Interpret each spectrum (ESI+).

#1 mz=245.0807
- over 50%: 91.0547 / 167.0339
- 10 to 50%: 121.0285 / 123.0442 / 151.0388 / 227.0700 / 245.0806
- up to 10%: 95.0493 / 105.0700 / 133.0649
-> C14H13O4+; most likely C14H12O4 as [M+H]+. No structure assigned. Class: Benzene and substituted derivatives. Estimated probability 0.96. CE 27.5.
Peak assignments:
- 91.0547: C7H7+
- 95.0493: C6H7O+
- 105.0700: C8H9+
- 121.0285: C7H5O2+
- 123.0442: C7H7O2+
- 133.0649: C9H9O+
- 151.0388: C8H7O3+ loss of C6H6O
- 167.0339: C8H7O4+ loss of C6H6
- 227.0700: C14H11O3+ loss of H2O
- 245.0806: C14H13O4+ (precursor)

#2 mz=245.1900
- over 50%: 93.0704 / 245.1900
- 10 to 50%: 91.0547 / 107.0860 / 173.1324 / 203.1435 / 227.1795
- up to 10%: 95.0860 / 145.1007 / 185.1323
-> Composition C17H25O+; not identified further. Estimated probability 1.00. CE 27.5.
Peak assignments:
- 91.0547: C7H7+
- 93.0704: C7H9+
- 95.0860: C7H11+
- 107.0860: C8H11+
- 145.1007: C11H13+
- 173.1324: C13H17+ loss of C4H8O
- 185.1323: C14H17+ loss of C3H8O
- 203.1435: C14H19O+ loss of C3H6
- 227.1795: C17H23+ loss of H2O
- 245.1900: C17H25O+ (precursor)

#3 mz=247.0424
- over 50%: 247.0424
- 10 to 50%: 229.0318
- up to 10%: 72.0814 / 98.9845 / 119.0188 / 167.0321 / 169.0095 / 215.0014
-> C7H12NaO8+; most likely C7H12O8 as [M+Na]+. No structure assigned. Estimated probability 0.98. CE 27.5.
Structure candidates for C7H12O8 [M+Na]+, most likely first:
- 2,3,4,5,6-pentahydroxy-7-oxoheptanoic acid, O=CC(O)C(O)C(O)C(O)C(O)C(=O)O: 8%
- 2,3-dihydroxy-3-(3,4,5-trihydroxyoxolan-2-yl)propanoic acid, O=C(O)C(O)C(O)C1OC(O)C(O)C1O: 7%
- 2,3,4,5-tetrahydroxyheptanedioic acid, O=C(O)CC(O)C(O)C(O)C(O)C(=O)O: 4%
- not listed: 81%
Peak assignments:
- 167.0321: C6H8NaO4+ loss of CH4O4
- 229.0318: C7H10NaO7+ loss of H2O
- 247.0424: C7H12NaO8+ (precursor)

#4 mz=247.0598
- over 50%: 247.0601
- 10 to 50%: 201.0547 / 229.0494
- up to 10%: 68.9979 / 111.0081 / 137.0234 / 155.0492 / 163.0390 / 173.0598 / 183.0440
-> C13H11O5+; most likely C13H10O5 as [M+H]+. No structure assigned. Estimated probability 0.98. CE 27.5.
Structure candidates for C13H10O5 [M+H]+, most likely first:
- hispidin, O=c1cc(O)cc(C=Cc2ccc(O)c(O)c2)o1: 14%
- 2-[(E)-2-(3,5-dihydroxyphenyl)ethenyl]-5-hydroxypyran-4-one, O=c1cc(C=Cc2cc(O)cc(O)c2)occ1O: 6%
- not listed: 80%
Peak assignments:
- 68.9979: C3HO2+
- 111.0081: C5H3O3+
- 137.0234: C7H5O3+
- 155.0492: C11H7O+ loss of C2H4O4
- 163.0390: C9H7O3+ loss of C4H4O2
- 173.0598: C11H9O2+ loss of C2H2O3
- 183.0440: C12H7O2+ loss of CH2O2 + H2O
- 201.0547: C12H9O3+ loss of CH2O2
- 229.0494: C13H9O4+ loss of H2O
- 247.0601: C13H11O5+ (precursor)

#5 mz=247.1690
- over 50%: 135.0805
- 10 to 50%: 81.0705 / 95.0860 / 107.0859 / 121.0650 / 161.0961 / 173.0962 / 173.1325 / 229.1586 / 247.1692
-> Composition C16H23O2+; not identified further. Estimated probability 1.00. CE 27.5.
Peak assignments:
- 81.0705: C6H9+
- 95.0860: C7H11+
- 107.0859: C8H11+
- 121.0650: C8H9O+
- 135.0805: C9H11O+
- 161.0961: C11H13O+ loss of C5H10O
- 173.0962: C12H13O+ loss of C4H10O
- 173.1325: C13H17+ loss of C3H6O2
- 229.1586: C16H21O+ loss of H2O
- 247.1692: C16H23O2+ (precursor)

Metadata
Species named by the depositors: Vernicia fordii
Mass spectrometer: Q Exactive
Study: Reference metabolome of Vernicia fordii, several tissues, redundant spectra removed
